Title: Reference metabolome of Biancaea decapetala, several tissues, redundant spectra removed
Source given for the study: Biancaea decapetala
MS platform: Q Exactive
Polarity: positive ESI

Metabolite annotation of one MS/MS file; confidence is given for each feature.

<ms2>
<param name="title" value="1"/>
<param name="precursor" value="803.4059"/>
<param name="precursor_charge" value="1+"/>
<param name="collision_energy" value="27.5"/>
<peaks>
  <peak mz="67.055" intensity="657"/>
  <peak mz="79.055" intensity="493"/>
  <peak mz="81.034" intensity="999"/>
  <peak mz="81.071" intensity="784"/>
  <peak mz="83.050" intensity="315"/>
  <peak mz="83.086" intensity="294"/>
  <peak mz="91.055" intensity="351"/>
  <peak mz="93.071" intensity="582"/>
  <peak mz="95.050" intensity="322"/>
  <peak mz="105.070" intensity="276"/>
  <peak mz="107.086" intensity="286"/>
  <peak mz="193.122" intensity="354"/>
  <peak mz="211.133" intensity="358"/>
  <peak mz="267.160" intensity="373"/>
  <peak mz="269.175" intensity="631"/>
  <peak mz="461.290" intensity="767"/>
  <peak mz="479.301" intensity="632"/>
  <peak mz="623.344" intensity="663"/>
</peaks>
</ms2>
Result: The ion is C39H63O17+. Estimated probability 0.92.
Assigned peaks: 67.055 C5H7+ | 79.055 C6H7+ | 81.034 C5H5O+ | 81.071 C6H9+ | 83.050 C5H7O+ | 83.086 C6H11+ | 91.055 C7H7+ | 93.071 C7H9+ | 95.050 C6H7O+ | 105.070 C8H9+ | 107.086 C8H11+ | 193.122 C12H17O2+ | 211.133 C12H19O3+ | 267.160 C15H23O4+ | 269.175 C15H25O4+ | 461.290 C27H41O6+ | 479.301 C27H43O7+ | 623.344 C33H51O11+

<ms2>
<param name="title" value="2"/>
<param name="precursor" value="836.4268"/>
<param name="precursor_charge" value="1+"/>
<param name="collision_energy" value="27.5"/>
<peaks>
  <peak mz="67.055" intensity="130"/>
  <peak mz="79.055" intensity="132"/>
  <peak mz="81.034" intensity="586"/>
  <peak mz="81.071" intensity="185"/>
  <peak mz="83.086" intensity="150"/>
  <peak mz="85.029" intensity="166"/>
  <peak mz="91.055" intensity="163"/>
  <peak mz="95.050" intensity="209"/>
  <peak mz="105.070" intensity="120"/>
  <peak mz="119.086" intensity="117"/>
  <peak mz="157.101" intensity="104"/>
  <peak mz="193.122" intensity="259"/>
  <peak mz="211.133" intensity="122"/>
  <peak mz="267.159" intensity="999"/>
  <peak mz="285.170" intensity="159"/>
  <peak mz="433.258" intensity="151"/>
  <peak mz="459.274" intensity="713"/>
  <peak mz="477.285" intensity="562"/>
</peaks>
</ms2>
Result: C39H66NO18+; most likely C39H62O18 as [M+NH4]+. No structure assigned. Estimated probability 0.93.
Assigned peaks: 67.055 C5H7+ | 79.055 C6H7+ | 81.034 C5H5O+ | 81.071 C6H9+ | 83.086 C6H11+ | 85.029 C4H5O2+ | 91.055 C7H7+ | 95.050 C6H7O+ | 105.070 C8H9+ | 119.086 C9H11+ | 157.101 C12H13+ | 193.122 C12H17O2+ | 211.133 C12H19O3+ | 267.159 C15H23O4+ | 285.170 C15H25O5+ | 433.258 C25H37O6+ | 459.274 C27H39O6+ | 477.285 C27H41O7+

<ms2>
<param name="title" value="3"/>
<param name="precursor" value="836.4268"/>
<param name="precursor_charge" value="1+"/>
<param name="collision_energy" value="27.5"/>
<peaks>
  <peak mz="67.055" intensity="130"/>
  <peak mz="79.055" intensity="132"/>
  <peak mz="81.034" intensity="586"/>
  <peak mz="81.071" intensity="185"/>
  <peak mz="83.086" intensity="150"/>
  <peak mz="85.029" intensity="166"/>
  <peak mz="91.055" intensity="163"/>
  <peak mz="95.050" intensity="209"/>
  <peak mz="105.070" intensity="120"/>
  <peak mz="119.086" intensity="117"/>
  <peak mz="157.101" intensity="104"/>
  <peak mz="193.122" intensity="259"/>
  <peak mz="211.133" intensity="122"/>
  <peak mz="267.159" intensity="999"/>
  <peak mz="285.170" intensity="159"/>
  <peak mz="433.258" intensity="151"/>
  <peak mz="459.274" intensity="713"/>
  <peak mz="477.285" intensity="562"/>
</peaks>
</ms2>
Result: C39H66NO18+; most likely C39H62O18 as [M+NH4]+. No structure assigned. Estimated probability 0.93.
Assigned peaks: 67.055 C5H7+ | 79.055 C6H7+ | 81.034 C5H5O+ | 81.071 C6H9+ | 83.086 C6H11+ | 85.029 C4H5O2+ | 91.055 C7H7+ | 95.050 C6H7O+ | 105.070 C8H9+ | 119.086 C9H11+ | 157.101 C12H13+ | 193.122 C12H17O2+ | 211.133 C12H19O3+ | 267.159 C15H23O4+ | 285.170 C15H25O5+ | 433.258 C25H37O6+ | 459.274 C27H39O6+ | 477.285 C27H41O7+

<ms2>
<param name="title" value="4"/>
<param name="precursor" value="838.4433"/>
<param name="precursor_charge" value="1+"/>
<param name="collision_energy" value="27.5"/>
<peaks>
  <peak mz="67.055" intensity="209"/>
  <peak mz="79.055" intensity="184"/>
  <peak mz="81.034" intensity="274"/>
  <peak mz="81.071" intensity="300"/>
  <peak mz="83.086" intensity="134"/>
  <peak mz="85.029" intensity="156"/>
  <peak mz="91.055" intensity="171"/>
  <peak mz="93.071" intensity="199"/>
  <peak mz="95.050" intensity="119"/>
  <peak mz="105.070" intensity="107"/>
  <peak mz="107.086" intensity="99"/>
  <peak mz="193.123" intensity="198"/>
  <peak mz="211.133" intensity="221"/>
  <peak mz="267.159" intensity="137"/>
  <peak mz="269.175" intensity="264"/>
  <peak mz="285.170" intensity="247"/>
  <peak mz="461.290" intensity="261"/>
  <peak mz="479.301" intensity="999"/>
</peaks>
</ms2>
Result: C39H68NO18+; most likely C39H64O18 as [M+NH4]+. No structure assigned. Estimated probability 0.93.
Assigned peaks: 67.055 C5H7+ | 79.055 C6H7+ | 81.034 C5H5O+ | 81.071 C6H9+ | 83.086 C6H11+ | 85.029 C4H5O2+ | 91.055 C7H7+ | 93.071 C7H9+ | 95.050 C6H7O+ | 105.070 C8H9+ | 107.086 C8H11+ | 193.123 C12H17O2+ | 211.133 C12H19O3+ | 267.159 C15H23O4+ | 269.175 C15H25O4+ | 285.170 C15H25O5+ | 461.290 C27H41O6+ | 479.301 C27H43O7+

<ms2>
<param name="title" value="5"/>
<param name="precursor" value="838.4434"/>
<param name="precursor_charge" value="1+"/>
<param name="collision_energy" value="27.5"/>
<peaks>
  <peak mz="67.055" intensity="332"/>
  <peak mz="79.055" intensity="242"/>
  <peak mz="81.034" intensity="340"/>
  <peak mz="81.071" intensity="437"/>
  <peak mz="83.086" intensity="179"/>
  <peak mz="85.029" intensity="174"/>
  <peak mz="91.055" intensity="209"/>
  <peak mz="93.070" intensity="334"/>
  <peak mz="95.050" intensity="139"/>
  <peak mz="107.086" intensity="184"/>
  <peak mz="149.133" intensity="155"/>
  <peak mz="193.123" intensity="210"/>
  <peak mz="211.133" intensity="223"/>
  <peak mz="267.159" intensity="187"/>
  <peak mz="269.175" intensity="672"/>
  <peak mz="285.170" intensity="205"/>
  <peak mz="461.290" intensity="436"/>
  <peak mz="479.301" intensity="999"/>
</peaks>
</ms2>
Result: C39H68NO18+; most likely C39H64O18 as [M+NH4]+. No structure assigned. Estimated probability 0.93.
Assigned peaks: 67.055 C5H7+ | 79.055 C6H7+ | 81.034 C5H5O+ | 81.071 C6H9+ | 83.086 C6H11+ | 85.029 C4H5O2+ | 91.055 C7H7+ | 93.070 C7H9+ | 95.050 C6H7O+ | 107.086 C8H11+ | 149.133 C11H17+ | 193.123 C12H17O2+ | 211.133 C12H19O3+ | 267.159 C15H23O4+ | 269.175 C15H25O4+ | 285.170 C15H25O5+ | 461.290 C27H41O6+ | 479.301 C27H43O7+

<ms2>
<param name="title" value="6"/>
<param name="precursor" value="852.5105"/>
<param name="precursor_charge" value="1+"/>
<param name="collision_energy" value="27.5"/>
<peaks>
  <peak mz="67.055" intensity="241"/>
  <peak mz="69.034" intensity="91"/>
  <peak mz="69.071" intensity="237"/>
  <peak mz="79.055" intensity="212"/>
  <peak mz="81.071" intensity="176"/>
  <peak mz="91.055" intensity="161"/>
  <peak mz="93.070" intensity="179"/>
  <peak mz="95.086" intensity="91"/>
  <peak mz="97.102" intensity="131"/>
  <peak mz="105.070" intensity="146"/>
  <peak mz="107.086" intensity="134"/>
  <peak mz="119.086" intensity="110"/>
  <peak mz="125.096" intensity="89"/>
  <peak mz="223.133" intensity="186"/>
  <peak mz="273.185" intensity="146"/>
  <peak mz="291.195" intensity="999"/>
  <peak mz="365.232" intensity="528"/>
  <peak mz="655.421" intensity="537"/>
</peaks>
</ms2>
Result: C45H74NO14+; most likely C45H70O14 as [M+NH4]+. No structure assigned. Estimated probability 0.92.
Assigned peaks: 67.055 C5H7+ | 69.034 C4H5O+ | 69.071 C5H9+ | 79.055 C6H7+ | 81.071 C6H9+ | 91.055 C7H7+ | 93.070 C7H9+ | 95.086 C7H11+ | 97.102 C7H13+ | 105.070 C8H9+ | 107.086 C8H11+ | 119.086 C9H11+ | 125.096 C8H13O+ | 223.133 C13H19O3+ | 273.185 C18H25O2+ | 291.195 C18H27O3+ | 365.232 C21H33O5+ | 655.421 C39H59O8+

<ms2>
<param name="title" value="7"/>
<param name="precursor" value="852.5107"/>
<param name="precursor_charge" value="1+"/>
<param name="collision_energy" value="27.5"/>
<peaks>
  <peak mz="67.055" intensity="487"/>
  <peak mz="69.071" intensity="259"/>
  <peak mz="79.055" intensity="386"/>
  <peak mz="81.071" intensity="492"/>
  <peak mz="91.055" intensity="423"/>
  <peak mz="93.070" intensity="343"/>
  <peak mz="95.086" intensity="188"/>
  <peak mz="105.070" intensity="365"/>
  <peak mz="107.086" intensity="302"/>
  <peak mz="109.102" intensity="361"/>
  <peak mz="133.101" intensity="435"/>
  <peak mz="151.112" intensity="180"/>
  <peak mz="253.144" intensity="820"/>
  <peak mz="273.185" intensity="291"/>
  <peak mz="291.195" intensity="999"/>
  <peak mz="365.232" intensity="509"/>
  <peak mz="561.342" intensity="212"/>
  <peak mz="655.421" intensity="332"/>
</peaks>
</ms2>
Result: C45H74NO14+; most likely C45H70O14 as [M+NH4]+. No structure assigned. Estimated probability 0.93.
Assigned peaks: 67.055 C5H7+ | 69.071 C5H9+ | 79.055 C6H7+ | 81.071 C6H9+ | 91.055 C7H7+ | 93.070 C7H9+ | 95.086 C7H11+ | 105.070 C8H9+ | 107.086 C8H11+ | 109.102 C8H13+ | 133.101 C10H13+ | 151.112 C10H15O+ | 253.144 C14H21O4+ | 273.185 C18H25O2+ | 291.195 C18H27O3+ | 365.232 C21H33O5+ | 561.342 C32H49O8+ | 655.421 C39H59O8+

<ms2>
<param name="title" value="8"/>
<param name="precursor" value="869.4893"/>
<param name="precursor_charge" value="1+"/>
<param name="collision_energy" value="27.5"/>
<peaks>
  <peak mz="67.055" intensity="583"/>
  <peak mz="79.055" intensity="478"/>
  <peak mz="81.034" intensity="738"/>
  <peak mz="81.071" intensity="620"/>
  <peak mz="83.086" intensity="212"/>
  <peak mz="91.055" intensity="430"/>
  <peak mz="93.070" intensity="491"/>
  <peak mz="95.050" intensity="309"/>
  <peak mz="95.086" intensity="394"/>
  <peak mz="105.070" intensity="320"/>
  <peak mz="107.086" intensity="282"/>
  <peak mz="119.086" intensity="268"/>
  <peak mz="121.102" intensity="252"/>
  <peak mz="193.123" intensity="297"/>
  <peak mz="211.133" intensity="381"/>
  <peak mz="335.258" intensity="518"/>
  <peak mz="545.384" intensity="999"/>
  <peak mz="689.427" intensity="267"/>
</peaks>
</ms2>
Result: The ion is C45H73O16+. Estimated probability 0.95.
Assigned peaks: 67.055 C5H7+ | 79.055 C6H7+ | 81.034 C5H5O+ | 81.071 C6H9+ | 83.086 C6H11+ | 91.055 C7H7+ | 93.070 C7H9+ | 95.050 C6H7O+ | 95.086 C7H11+ | 105.070 C8H9+ | 107.086 C8H11+ | 119.086 C9H11+ | 121.102 C9H13+ | 193.123 C12H17O2+ | 211.133 C12H19O3+ | 335.258 C21H35O3+ | 545.384 C33H53O6+ | 689.427 C39H61O10+

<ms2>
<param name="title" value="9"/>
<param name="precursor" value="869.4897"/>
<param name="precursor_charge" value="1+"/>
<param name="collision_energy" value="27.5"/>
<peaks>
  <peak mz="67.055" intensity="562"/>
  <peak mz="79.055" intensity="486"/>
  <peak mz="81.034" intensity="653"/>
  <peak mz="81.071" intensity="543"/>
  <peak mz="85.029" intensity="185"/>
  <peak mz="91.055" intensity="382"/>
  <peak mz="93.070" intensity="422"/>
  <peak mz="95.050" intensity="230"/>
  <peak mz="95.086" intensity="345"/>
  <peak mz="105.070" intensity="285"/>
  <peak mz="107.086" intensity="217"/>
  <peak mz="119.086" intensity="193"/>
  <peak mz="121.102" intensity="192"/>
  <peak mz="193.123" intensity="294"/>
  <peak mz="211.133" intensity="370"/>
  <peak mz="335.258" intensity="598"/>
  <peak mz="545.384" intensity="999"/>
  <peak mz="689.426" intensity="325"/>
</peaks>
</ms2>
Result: The ion is C45H73O16+. Estimated probability 0.95.
Assigned peaks: 67.055 C5H7+ | 79.055 C6H7+ | 81.034 C5H5O+ | 81.071 C6H9+ | 85.029 C4H5O2+ | 91.055 C7H7+ | 93.070 C7H9+ | 95.050 C6H7O+ | 95.086 C7H11+ | 105.070 C8H9+ | 107.086 C8H11+ | 119.086 C9H11+ | 121.102 C9H13+ | 193.123 C12H17O2+ | 211.133 C12H19O3+ | 335.258 C21H35O3+ | 545.384 C33H53O6+ | 689.426 C39H61O10+

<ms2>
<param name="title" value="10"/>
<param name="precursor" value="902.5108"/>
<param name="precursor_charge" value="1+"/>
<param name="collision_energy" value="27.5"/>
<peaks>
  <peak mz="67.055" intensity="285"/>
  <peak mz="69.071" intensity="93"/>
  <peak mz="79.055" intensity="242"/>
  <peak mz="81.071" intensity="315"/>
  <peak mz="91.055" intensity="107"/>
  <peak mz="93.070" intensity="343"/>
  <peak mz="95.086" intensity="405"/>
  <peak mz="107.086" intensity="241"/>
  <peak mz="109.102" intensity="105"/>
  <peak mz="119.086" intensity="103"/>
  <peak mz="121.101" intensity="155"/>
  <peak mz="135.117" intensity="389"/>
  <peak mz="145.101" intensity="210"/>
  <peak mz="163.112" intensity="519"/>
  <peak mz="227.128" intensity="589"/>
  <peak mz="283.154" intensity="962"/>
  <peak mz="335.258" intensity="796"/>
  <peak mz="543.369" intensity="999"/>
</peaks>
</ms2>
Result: C45H76NO17+; most likely C45H72O17 as [M+NH4]+. No structure assigned. Estimated probability 0.93.
Assigned peaks: 67.055 C5H7+ | 69.071 C5H9+ | 79.055 C6H7+ | 81.071 C6H9+ | 91.055 C7H7+ | 93.070 C7H9+ | 95.086 C7H11+ | 107.086 C8H11+ | 109.102 C8H13+ | 119.086 C9H11+ | 121.101 C9H13+ | 135.117 C10H15+ | 145.101 C11H13+ | 163.112 C11H15O+ | 227.128 C12H19O4+ | 283.154 C15H23O5+ | 335.258 C21H35O3+ | 543.369 C33H51O6+

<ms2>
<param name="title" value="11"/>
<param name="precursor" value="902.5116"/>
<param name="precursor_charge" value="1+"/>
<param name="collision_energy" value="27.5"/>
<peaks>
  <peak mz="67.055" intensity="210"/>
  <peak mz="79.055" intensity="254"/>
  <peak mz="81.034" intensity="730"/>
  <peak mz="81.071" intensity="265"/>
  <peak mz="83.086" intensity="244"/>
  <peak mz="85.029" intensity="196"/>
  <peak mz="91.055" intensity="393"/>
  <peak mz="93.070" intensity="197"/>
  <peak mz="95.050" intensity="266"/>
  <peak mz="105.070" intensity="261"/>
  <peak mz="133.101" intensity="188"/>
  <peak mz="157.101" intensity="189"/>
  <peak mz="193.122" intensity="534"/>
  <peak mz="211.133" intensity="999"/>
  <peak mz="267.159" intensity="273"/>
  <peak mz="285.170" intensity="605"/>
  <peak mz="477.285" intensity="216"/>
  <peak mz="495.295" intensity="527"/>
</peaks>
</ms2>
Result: C45H76NO17+; most likely C45H72O17 as [M+NH4]+. No structure assigned. Estimated probability 0.93.
Assigned peaks: 67.055 C5H7+ | 79.055 C6H7+ | 81.034 C5H5O+ | 81.071 C6H9+ | 83.086 C6H11+ | 85.029 C4H5O2+ | 91.055 C7H7+ | 93.070 C7H9+ | 95.050 C6H7O+ | 105.070 C8H9+ | 133.101 C10H13+ | 157.101 C12H13+ | 193.122 C12H17O2+ | 211.133 C12H19O3+ | 267.159 C15H23O4+ | 285.170 C15H25O5+ | 477.285 C27H41O7+ | 495.295 C27H43O8+

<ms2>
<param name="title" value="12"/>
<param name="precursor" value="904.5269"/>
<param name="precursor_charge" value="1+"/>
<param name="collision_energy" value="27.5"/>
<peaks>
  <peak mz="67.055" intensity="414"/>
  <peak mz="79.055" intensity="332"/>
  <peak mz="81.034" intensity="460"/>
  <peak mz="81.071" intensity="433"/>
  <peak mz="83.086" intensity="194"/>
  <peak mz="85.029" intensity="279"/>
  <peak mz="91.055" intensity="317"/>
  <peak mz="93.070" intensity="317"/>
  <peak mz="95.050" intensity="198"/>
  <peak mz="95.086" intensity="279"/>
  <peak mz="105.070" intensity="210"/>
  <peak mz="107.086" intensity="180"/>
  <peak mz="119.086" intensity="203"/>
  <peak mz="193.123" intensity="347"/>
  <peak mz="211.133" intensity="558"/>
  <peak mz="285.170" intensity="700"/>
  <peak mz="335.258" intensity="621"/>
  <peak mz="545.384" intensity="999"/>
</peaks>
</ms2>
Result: C45H78NO17+; most likely C45H74O17 as [M+NH4]+. No structure assigned. Estimated probability 0.97.
Assigned peaks: 67.055 C5H7+ | 79.055 C6H7+ | 81.034 C5H5O+ | 81.071 C6H9+ | 83.086 C6H11+ | 85.029 C4H5O2+ | 91.055 C7H7+ | 93.070 C7H9+ | 95.050 C6H7O+ | 95.086 C7H11+ | 105.070 C8H9+ | 107.086 C8H11+ | 119.086 C9H11+ | 193.123 C12H17O2+ | 211.133 C12H19O3+ | 285.170 C15H25O5+ | 335.258 C21H35O3+ | 545.384 C33H53O6+
